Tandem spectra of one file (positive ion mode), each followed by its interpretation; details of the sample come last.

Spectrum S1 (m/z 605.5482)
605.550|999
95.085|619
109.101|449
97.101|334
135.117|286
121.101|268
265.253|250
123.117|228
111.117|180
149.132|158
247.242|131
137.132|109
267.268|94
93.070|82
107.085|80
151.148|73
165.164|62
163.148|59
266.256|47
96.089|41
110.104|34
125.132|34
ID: The ion is C39H73O4+. RT = 28.6 min.
Peak formulas, by exact mass: 93.070: C7H9+ | 95.085: C7H11+ | 97.101: C7H13+ | 107.085: C8H11+ | 109.101: C8H13+ | 111.117: C8H15+ | 121.101: C9H13+ | 123.117: C9H15+ | 125.132: C9H17+ | 135.117: C10H15+ | 137.132: C10H17+ | 149.132: C11H17+ | 151.148: C11H19+ | 163.148: C12H19+ | 165.164: C12H21+ | 247.242: C18H31+ | 265.253: C18H33O+ | 267.268: C18H35O+ | 605.550: C39H73O4+ (precursor)

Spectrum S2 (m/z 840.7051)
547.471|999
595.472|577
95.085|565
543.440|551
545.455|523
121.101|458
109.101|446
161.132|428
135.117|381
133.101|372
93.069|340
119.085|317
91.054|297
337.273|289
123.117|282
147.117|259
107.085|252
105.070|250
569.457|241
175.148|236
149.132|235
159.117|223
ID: triacylglycerol; TG 50:6; C53H90O6; [M+NH4]+. Only the total of carbons and double bonds is known. RT = 25.8 min.
Peak formulas, by exact mass: 91.054: C7H7+ | 93.069: C7H9+ | 95.085: C7H11+ | 105.070: C8H9+ | 107.085: C8H11+ | 109.101: C8H13+ | 119.085: C9H11+ | 121.101: C9H13+ | 123.117: C9H15+ | 133.101: C10H13+ | 135.117: C10H15+ | 147.117: C11H15+ | 149.132: C11H17+ | 159.117: C12H15+ | 161.132: C12H17+ | 175.148: C13H19+ | 337.273: C21H37O3+ | 543.440: C35H59O4+ | 545.455: C35H61O4+ | 547.471: C35H63O4+ | 569.457: C37H61O4+ | 595.472: C39H63O4+

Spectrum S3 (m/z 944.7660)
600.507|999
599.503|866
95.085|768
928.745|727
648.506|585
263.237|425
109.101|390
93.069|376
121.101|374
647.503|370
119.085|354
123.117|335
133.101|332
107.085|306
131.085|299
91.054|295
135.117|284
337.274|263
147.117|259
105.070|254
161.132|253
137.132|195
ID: [M+NH4]+ of TG 58:10, C61H98O6 (rule-based lipid annotation). Sum composition; the individual chains are not resolved. RT = 26.3 min.
Peak formulas, by exact mass: 91.054: C7H7+ | 93.069: C7H9+ | 95.085: C7H11+ | 105.070: C8H9+ | 107.085: C8H11+ | 109.101: C8H13+ | 119.085: C9H11+ | 121.101: C9H13+ | 123.117: C9H15+ | 131.085: C10H11+ | 133.101: C10H13+ | 135.117: C10H15+ | 137.132: C10H17+ | 147.117: C11H15+ | 161.132: C12H17+ | 263.237: C18H31O+ | 337.274: C21H37O3+ | 599.503: C39H67O4+ | 647.503: C43H67O4+

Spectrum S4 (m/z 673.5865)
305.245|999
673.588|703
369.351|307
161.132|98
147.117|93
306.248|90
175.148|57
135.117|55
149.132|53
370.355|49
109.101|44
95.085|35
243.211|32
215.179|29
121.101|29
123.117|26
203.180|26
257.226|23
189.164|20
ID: C45H78NaO2+; most likely C45H78O2 as [M+Na]+. No structure assigned. Class: Steroids and steroid derivatives. RT = 29.2 min.
Peak formulas, by exact mass: 109.101: C8H13+ | 135.117: C10H15+ | 147.117: C11H15+ | 149.132: C11H17+ | 161.132: C12H17+ | 175.148: C13H19+ | 305.245: C18H34NaO2+ | 369.351: C27H45+ | 673.588: C45H78NaO2+ (precursor)

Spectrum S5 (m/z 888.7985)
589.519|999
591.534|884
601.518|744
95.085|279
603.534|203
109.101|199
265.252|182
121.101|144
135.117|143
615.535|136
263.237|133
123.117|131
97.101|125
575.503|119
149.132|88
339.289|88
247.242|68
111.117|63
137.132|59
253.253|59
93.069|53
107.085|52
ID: Lipid: TG 53:3 (C56H102O6, [M+NH4]+). RT = 27.9 min.
Peak formulas, by exact mass: 93.069: C7H9+ | 95.085: C7H11+ | 97.101: C7H13+ | 107.085: C8H11+ | 109.101: C8H13+ | 111.117: C8H15+ | 121.101: C9H13+ | 123.117: C9H15+ | 135.117: C10H15+ | 137.132: C10H17+ | 149.132: C11H17+ | 247.242: C18H31+ | 253.253: C17H33O+ | 263.237: C18H31O+ | 265.252: C18H33O+ | 339.289: C21H39O3+ | 575.503: C37H67O4+ | 589.519: C38H69O4+ | 591.534: C38H71O4+ | 601.518: C39H69O4+ | 603.534: C39H71O4+ | 615.535: C40H71O4+

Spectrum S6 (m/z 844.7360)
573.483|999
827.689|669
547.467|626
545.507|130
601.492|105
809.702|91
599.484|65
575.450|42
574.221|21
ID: Level 3: TG 50:4 | C53H94O6 | [M+NH4]+. RT = 26.5 min.
Peak formulas, by exact mass: 809.702: C53H93O5+ (H2O + NH3 lost)

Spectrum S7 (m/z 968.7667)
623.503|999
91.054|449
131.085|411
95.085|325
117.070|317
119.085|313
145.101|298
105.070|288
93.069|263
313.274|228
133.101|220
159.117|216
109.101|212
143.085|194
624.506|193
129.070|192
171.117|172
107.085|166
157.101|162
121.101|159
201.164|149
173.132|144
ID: Lipid: TG 60:12 (C63H98O6, [M+NH4]+). Only the total of carbons and double bonds is known. RT = 26.4 min.
Peak formulas, by exact mass: 91.054: C7H7+ | 93.069: C7H9+ | 95.085: C7H11+ | 105.070: C8H9+ | 107.085: C8H11+ | 109.101: C8H13+ | 117.070: C9H9+ | 119.085: C9H11+ | 121.101: C9H13+ | 129.070: C10H9+ | 131.085: C10H11+ | 133.101: C10H13+ | 143.085: C11H11+ | 145.101: C11H13+ | 157.101: C12H13+ | 159.117: C12H15+ | 171.117: C13H15+ | 173.132: C13H17+ | 201.164: C15H21+ | 313.274: C19H37O3+ | 623.503: C41H67O4+

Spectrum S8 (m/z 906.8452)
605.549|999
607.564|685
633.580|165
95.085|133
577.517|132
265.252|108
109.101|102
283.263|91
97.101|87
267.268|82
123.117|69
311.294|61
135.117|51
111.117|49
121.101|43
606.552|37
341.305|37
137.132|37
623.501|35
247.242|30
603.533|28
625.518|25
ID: Lipid: TG 54:1 (C57H108O6, [M+NH4]+). Sum composition; the individual chains are not resolved. RT = 29.4 min.
Peak formulas, by exact mass: 95.085: C7H11+ | 97.101: C7H13+ | 109.101: C8H13+ | 111.117: C8H15+ | 121.101: C9H13+ | 123.117: C9H15+ | 135.117: C10H15+ | 265.252: C18H33O+ | 267.268: C18H35O+ | 283.263: C18H35O2+ | 311.294: C20H39O2+ | 577.517: C37H69O4+ | 605.549: C39H73O4+ | 607.564: C39H75O4+ | 633.580: C41H77O4+

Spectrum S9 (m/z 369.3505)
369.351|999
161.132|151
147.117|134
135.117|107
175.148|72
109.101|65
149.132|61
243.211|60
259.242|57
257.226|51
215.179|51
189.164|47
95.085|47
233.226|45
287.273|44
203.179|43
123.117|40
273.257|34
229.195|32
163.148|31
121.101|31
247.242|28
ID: The ion is C27H45+. Class: Steroids and steroid derivatives. RT = 29.5 min.
Peak formulas, by exact mass: 95.085: C7H11+ | 109.101: C8H13+ | 121.101: C9H13+ | 123.117: C9H15+ | 135.117: C10H15+ | 147.117: C11H15+ | 149.132: C11H17+ | 161.132: C12H17+ | 163.148: C12H19+ | 175.148: C13H19+ (C14H26 lost) | 189.164: C14H21+ (C13H24 lost) | 203.179: C15H23+ (C12H22 lost) | 215.179: C16H23+ (C11H22 lost) | 229.195: C17H25+ (C10H20 lost) | 233.226: C17H29+ (C10H16 lost) | 243.211: C18H27+ (C9H18 lost) | 247.242: C18H31+ (C9H14 lost) | 257.226: C19H29+ (C8H16 lost) | 259.242: C19H31+ (C8H14 lost) | 273.257: C20H33+ (C7H12 lost) | 287.273: C21H35+ (C6H10 lost) | 369.351: C27H45+ (precursor)

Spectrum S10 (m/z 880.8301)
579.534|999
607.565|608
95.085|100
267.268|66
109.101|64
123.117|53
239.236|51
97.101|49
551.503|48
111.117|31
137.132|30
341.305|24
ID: Level 3: TG 52:0 | C55H106O6 | [M+NH4]+. RT = 29.3 min.
Peak formulas, by exact mass: 95.085: C7H11+ | 97.101: C7H13+ | 109.101: C8H13+ | 123.117: C9H15+ | 239.236: C16H31O+ | 267.268: C18H35O+ | 551.503: C35H67O4+ | 579.534: C37H71O4+ | 607.565: C39H75O4+

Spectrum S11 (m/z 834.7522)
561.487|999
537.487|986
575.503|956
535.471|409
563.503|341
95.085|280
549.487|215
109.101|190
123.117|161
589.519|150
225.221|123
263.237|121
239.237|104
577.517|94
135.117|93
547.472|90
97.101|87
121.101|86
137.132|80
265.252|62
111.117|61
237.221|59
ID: triacylglycerol; TG 49:2; C52H96O6; [M+NH4]+. RT = 27.3 min.
Peak formulas, by exact mass: 95.085: C7H11+ | 97.101: C7H13+ | 109.101: C8H13+ | 111.117: C8H15+ | 121.101: C9H13+ | 123.117: C9H15+ | 135.117: C10H15+ | 137.132: C10H17+ | 225.221: C15H29O+ | 237.221: C16H29O+ | 239.237: C16H31O+ | 263.237: C18H31O+ | 265.252: C18H33O+ | 535.471: C34H63O4+ | 537.487: C34H65O4+ | 547.472: C35H63O4+ | 549.487: C35H65O4+ | 561.487: C36H65O4+ | 563.503: C36H67O4+ | 575.503: C37H67O4+ | 577.517: C37H69O4+ | 589.519: C38H69O4+

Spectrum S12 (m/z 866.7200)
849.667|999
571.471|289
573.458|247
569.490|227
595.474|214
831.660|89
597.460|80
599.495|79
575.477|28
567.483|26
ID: [M+NH4]+ of TG 52:7, C55H92O6 (rule-based lipid annotation). RT = 25.8 min.
Peak formulas, by exact mass: 569.490: C38H65O3+ | 571.471: C37H63O4+

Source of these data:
Source: Homo sapiens
Study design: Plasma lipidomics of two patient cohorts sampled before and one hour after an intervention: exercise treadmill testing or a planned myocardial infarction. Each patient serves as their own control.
Material: plasma
Extract: modified Folch chloroform/methanol
Method: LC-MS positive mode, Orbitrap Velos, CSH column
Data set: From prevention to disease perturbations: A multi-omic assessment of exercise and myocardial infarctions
